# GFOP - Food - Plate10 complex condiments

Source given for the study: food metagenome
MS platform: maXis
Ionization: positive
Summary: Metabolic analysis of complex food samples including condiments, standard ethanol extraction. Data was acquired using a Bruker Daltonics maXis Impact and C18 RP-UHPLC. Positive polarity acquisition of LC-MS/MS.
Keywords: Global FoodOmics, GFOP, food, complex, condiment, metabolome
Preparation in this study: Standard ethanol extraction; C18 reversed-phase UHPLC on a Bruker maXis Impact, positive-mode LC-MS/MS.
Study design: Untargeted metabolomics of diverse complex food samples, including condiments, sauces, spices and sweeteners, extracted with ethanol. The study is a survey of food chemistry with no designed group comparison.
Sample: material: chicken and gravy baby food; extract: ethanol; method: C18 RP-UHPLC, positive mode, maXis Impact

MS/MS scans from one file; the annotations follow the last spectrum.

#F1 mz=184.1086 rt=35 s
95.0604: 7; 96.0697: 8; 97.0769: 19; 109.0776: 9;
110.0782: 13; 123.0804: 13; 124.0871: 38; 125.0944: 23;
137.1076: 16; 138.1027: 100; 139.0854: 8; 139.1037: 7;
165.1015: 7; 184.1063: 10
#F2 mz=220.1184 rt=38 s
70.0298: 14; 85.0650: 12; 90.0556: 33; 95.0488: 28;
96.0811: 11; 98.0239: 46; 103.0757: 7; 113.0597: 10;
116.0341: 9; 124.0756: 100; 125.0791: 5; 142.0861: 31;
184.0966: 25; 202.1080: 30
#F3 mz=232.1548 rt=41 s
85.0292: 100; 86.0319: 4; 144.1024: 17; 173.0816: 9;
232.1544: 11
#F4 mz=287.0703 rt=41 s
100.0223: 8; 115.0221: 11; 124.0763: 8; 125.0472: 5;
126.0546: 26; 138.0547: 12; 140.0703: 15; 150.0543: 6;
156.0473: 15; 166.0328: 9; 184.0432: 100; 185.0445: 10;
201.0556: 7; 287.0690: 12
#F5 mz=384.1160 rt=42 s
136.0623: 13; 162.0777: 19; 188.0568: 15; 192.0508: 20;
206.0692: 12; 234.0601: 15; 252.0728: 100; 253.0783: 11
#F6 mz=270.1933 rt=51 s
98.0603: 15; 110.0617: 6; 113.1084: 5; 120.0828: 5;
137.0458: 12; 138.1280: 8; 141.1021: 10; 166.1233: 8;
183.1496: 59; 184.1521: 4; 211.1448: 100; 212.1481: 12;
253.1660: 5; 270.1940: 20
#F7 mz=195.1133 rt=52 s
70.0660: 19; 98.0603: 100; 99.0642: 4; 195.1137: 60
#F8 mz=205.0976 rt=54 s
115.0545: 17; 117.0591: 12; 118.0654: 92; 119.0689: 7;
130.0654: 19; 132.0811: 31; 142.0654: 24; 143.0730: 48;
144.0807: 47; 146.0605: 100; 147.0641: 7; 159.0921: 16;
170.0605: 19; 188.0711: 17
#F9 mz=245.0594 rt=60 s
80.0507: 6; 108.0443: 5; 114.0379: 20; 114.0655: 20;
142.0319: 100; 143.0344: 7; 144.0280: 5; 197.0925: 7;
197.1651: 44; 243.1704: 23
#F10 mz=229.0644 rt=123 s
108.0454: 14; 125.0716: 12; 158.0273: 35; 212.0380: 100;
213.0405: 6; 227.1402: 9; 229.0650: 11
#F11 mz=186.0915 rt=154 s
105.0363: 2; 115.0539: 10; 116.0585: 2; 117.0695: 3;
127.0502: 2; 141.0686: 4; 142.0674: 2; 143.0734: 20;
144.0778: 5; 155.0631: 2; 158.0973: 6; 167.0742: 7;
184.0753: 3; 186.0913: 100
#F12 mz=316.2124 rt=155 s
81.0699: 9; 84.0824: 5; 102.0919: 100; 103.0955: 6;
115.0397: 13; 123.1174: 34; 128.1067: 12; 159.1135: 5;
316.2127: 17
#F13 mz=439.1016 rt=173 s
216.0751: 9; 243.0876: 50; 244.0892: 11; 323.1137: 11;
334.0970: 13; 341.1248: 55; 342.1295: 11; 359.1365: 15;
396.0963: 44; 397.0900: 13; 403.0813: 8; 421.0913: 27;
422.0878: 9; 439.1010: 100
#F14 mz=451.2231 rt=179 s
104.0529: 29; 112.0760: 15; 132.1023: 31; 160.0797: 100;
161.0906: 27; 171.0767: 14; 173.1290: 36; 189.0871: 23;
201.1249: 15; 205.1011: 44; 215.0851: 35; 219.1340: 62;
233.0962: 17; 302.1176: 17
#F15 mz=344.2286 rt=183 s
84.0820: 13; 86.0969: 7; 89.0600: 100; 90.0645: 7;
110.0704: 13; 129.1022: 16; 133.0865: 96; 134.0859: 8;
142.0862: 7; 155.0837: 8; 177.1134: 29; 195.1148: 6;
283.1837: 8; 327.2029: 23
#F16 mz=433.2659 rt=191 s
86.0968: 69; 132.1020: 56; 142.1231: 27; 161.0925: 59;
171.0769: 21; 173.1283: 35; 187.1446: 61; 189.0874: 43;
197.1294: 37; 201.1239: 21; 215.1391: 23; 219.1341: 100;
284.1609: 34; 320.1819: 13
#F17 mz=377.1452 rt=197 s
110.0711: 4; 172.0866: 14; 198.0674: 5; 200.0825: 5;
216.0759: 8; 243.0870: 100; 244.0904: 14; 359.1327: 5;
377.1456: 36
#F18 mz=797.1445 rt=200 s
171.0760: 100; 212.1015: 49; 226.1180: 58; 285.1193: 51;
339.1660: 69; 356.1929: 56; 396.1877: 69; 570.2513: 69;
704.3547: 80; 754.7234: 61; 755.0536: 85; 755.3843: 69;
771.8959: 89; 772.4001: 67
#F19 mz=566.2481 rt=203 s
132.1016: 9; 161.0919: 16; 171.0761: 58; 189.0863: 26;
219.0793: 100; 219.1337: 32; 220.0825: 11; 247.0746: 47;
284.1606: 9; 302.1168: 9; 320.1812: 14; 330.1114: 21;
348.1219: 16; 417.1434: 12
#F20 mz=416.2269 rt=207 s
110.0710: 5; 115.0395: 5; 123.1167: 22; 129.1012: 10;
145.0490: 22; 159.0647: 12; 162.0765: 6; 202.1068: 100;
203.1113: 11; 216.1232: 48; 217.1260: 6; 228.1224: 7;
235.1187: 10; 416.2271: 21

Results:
F1 (184.1086): Likely formula C8H13N3O2 ([M+H]+, ion C8H14N3O2+).
Annotated peaks: 184.1063 C8H14N3O2+ (precursor); 139.0854 C7H11N2O+ (CH3NO lost); 138.1027 C7H12N3+ (CH2O2 lost); 124.0871 C6H10N3+ (C2H4O2 lost); 97.0769 C5H9N2+ (C3H5NO2 lost); 95.0604 C5H7N2+ (C3H7NO2 lost)
F2 (220.1184): Formula C9H17NO5, ion [M+H]+. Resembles pantothenic acid (CC(C)(CO)C(O)C(=O)NCCC(=O)O) but not peak for peak; possibly an isomer.
Annotated peaks: 202.1080 C9H16NO4+ (H2O lost); 184.0966 C9H14NO3+ (2 H2O lost); 142.0861 C7H12NO2+ (C2H6O3 lost); 124.0756 C7H10NO+ (C2H8O4 lost); 116.0341 C4H6NO3+; 113.0597 C6H9O2+; 103.0757 C5H11O2+; 98.0239 C4H4NO2+; 96.0811 C6H10N+; 95.0488 C6H7O+; 90.0556 C3H8NO2+; 85.0650 C5H9O+; 70.0298 C3H4NO+
F3 (232.1548): Lipid: CAR 4:0 (C11H21NO4, [M+H]+).
Annotated peaks: 232.1544 C11H22NO4+ (precursor); 173.0816 C8H13O4+ (C3H9N lost); 144.1024 C7H14NO2+ (C4H8O2 lost); 85.0292 C4H5O2+
F4 (287.0703): Likely formula C11H14N2O5S ([M+H]+, ion C11H15N2O5S+).
Annotated peaks: 287.0690 C11H15N2O5S+ (precursor); 184.0432 C8H10NO2S+; 166.0328 C8H8NOS+; 156.0473 C7H10NOS+; 150.0543 C8H8NO2+; 140.0703 C7H10NO2+; 138.0547 C7H8NO2+; 126.0546 C6H8NO2+; 124.0763 C7H10NO+; 115.0221 C5H7OS+; 100.0223 C4H6NS+
F5 (384.1160): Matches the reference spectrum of S-N6-succinyladenosine. Formula C14H17N5O8, ion [M+H]+, structure O=C(O)CC(Nc1ncnc2c1ncn2C1OC(CO)C(O)C1O)C(=O)O.
Annotated peaks: 252.0728 C9H10N5O4+; 234.0601 C8H12NO7+; 162.0777 C7H8N5+; 136.0623 C5H6N5+ protonated adenine
F6 (270.1933): Likely formula C12H23N5O2 ([M+H]+, ion C12H24N5O2+).
Candidates for C12H23N5O2 [M+H]+, with the chance of each: cyclo(L-Leu-Arg), CC(C)CC1NC(=O)C(CCCNC(=N)N)NC1=O, p=0.44; CCC(C)C1NC(=O)C(CCCNC(=N)N)NC1=O (in silico), p=0.07; not listed, p=0.49
Annotated peaks: 270.1940 C12H24N5O2+ (precursor); 253.1660 C12H21N4O2+ (NH3 lost); 211.1448 C11H19N2O2+ (CH5N3 lost); 183.1496 C10H19N2O+ (C2H5N3O lost); 166.1233 C10H16NO+; 141.1021 C7H13N2O+; 138.1280 C9H16N+; 137.0458 C5H5N4O+; 113.1084 C6H13N2+; 98.0603 C5H8NO+
F7 (195.1133): Composition C10H15N2O2+; not identified further.
Annotated peaks: 195.1137 C10H15N2O2+ (precursor); 98.0603 C5H8NO+ (C5H7NO lost); 70.0660 C4H8N+
F8 (205.0976): Putatively Tryptophan (C11H12N2O2, [M+H]+): NC(Cc1c[nH]c2ccccc12)C(=O)O.
Annotated peaks: 188.0711 C11H10NO2+ (NH3 lost); 170.0605 C11H8NO+ (H2O + NH3 lost); 159.0921 C10H11N2+ tryptophan immonium; 146.0605 C9H8NO+ (C2H5NO lost); 144.0807 C10H10N+ (CH3NO2 lost); 142.0654 C10H8N+ (CH5NO2 lost); 132.0811 C9H10N+ (C2H3NO2 lost); 130.0654 C9H8N+ indolylmethyl (quinolinium); 118.0654 C8H8N+ (C3H5NO2 lost); 115.0545 C9H7+ (C2H6N2O2 lost)
F9 (245.0594): Likely formula C9H12N2O4S ([M+H]+, ion C9H13N2O4S+).
Candidates for C9H12N2O4S [M+H]+, with the chance of each: O=C(O)CNC(=O)C1CSC2CCC(=O)N21 (in silico), p=0.14; O=C(O)CNC(=O)C12CCC(=O)N1CCS2 (in silico), p=0.04; CC(=O)NOC(=O)C1CCSC2CC(=O)N21, p=0.03; not listed, p=0.79
Annotated peaks: 197.0925 C9H13N2O3+ (OS lost); 144.0280 C5H6NO4+; 142.0319 C6H8NOS+; 114.0379 C5H8NS+; 108.0443 C6H6NO+; 80.0507 C5H6N+
F10 (229.0644): Likely formula C9H12N2O3S ([M+H]+, ion C9H13N2O3S+).
Annotated peaks: 229.0650 C9H13N2O3S+ (precursor); 212.0380 C9H10NO3S+ (NH3 lost); 158.0273 C6H8NO2S+ (C3H5NO lost); 125.0716 C6H9N2O+; 108.0454 C6H6NO+
F11 (186.0915): Composition C12H12NO+; not identified further.
Annotated peaks: 186.0913 C12H12NO+ (precursor); 158.0973 C11H12N+ (CO lost); 141.0686 C11H9+ (CH3NO lost); 117.0695 C9H9+ (C3H3NO lost); 115.0539 C9H7+ (C3H5NO lost)
F12 (316.2124): Likely formula C16H29NO5 ([M+H]+, ion C16H30NO5+).
Candidates for C16H29NO5 [M+H]+, with the chance of each: COC(=O)CCC(=O)OCCN1C(C)(C)CC(O)CC1(C)C, p=0.11; CC1(C)CC(OC(=O)CCCC(=O)O)CC(C)(C)N1CCO (in silico), p=0.03; COC(=O)CCC(=O)OC1CC(C)(C)N(CCO)C(C)(C)C1 (in silico), p=0.03; not listed, p=0.83
Annotated peaks: 316.2127 C16H30NO5+ (precursor); 128.1067 C7H14NO+; 123.1174 C9H15+; 115.0397 C5H7O3+; 102.0919 C5H12NO+; 81.0699 C6H9+
F13 (439.1016): Composition C17H20N4O8P+; not identified further.
Annotated peaks: 439.1010 C17H20N4O8P+ (precursor); 421.0913 C17H18N4O7P+ (H2O lost); 403.0813 C17H16N4O6P+ (2 H2O lost); 397.0900 C15H18N4O7P+ (C2H2O lost); 396.0963 C16H19N3O7P+ (HNCO lost); 359.1365 C17H19N4O5+ (HPO3 lost); 341.1248 C17H17N4O4+ (H3PO4 lost); 334.0970 C15H17N3O4P+
F14 (451.2231): Likely formula C18H34N4O7S ([M+H]+, ion C18H35N4O7S+).
Candidates for C18H34N4O7S [M+H]+, with the chance of each: CSCCC(N)C(=O)NC(C(=O)NC(CO)C(=O)NC(CC(C)C)C(=O)O)C(C)O (in silico), p=0.12; CCC(C)C(NC(=O)C(CO)NC(=O)C(NC(=O)C(N)CCSC)C(C)O)C(=O)O (in silico), p=0.06; not listed, p=0.82
Annotated peaks: 302.1176 C12H20N3O4S+; 219.1340 C9H19N2O4+; 201.1249 C9H17N2O3+; 189.0871 C7H13N2O4+; 173.1290 C8H17N2O2+; 171.0767 C7H11N2O3+; 160.0797 C7H14NOS+; 132.1023 C6H14NO2+; 112.0760 C6H10NO+; 104.0529 C4H10NS+
F15 (344.2286): [M+NH4]+ of C14H30O8: heptaethylene glycol, OCCOCCOCCOCCOCCOCCOCCO.
Candidates for C14H30O8 [M+NH4]+, with the chance of each: heptaethylene glycol, OCCOCCOCCOCCOCCOCCOCCO, p=0.91; not listed, p=0.09
Annotated peaks: 327.2029 C14H31O8+ (NH3 lost); 177.1134 C8H17O4+; 133.0865 C6H13O3+; 89.0600 C4H9O2+
F16 (433.2659): Likely formula C19H36N4O7 ([M+H]+, ion C19H37N4O7+). Class: Polypeptides.
Annotated peaks: 320.1819 C13H26N3O6+; 284.1609 C13H22N3O4+; 219.1341 C9H19N2O4+; 215.1391 C10H19N2O3+; 201.1239 C9H17N2O3+; 197.1294 C10H17N2O2+; 189.0874 C7H13N2O4+; 187.1446 C9H19N2O2+; 173.1283 C8H17N2O2+; 171.0769 C7H11N2O3+; 161.0925 C6H13N2O3+; 142.1231 C8H16NO+; 132.1020 C6H14NO2+; 86.0968 C5H12N+
F17 (377.1452): [M+H]+ of C17H20N4O6. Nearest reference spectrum Riboflavin, Cc1cc2nc3c(=O)[nH]c(=O)nc-3n(CC(O)C(O)C(O)CO)c2cc1C; the fit is partial, so an isomer is as likely.
Annotated peaks: 377.1456 C17H21N4O6+ (precursor); 359.1327 C17H19N4O5+ (H2O lost); 200.0825 C11H10N3O+; 172.0866 C10H10N3+
F18 (797.1445): Unassigned.
F19 (566.2481): Likely formula C22H39N5O10S ([M+H]+, ion C22H40N5O10S+).
Annotated peaks: 417.1434 C16H25N4O7S+; 348.1219 C13H22N3O6S+; 330.1114 C13H20N3O5S+; 284.1606 C13H22N3O4+; 219.1337 C9H19N2O4+; 189.0863 C7H13N2O4+; 171.0761 C7H11N2O3+; 161.0919 C6H13N2O3+; 132.1016 C6H14NO2+
F20 (416.2269): Likely formula C20H33NO8 ([M+H]+, ion C20H34NO8+).
Candidates for C20H33NO8 [M+H]+, with the chance of each: COC(=O)CCC(=O)OC1CC(C)(C)N(CCOC(=O)CCC(=O)O)C(C)(C)C1 (in silico), p=0.21; not listed, p=0.79
Annotated peaks: 416.2271 C20H34NO8+ (precursor); 235.1187 C10H19O6+; 228.1224 C11H18NO4+; 216.1232 C10H18NO4+; 202.1068 C9H16NO4+; 162.0765 C6H12NO4+; 159.0647 C7H11O4+; 145.0490 C6H9O4+; 123.1167 C9H15+; 115.0395 C5H7O3+
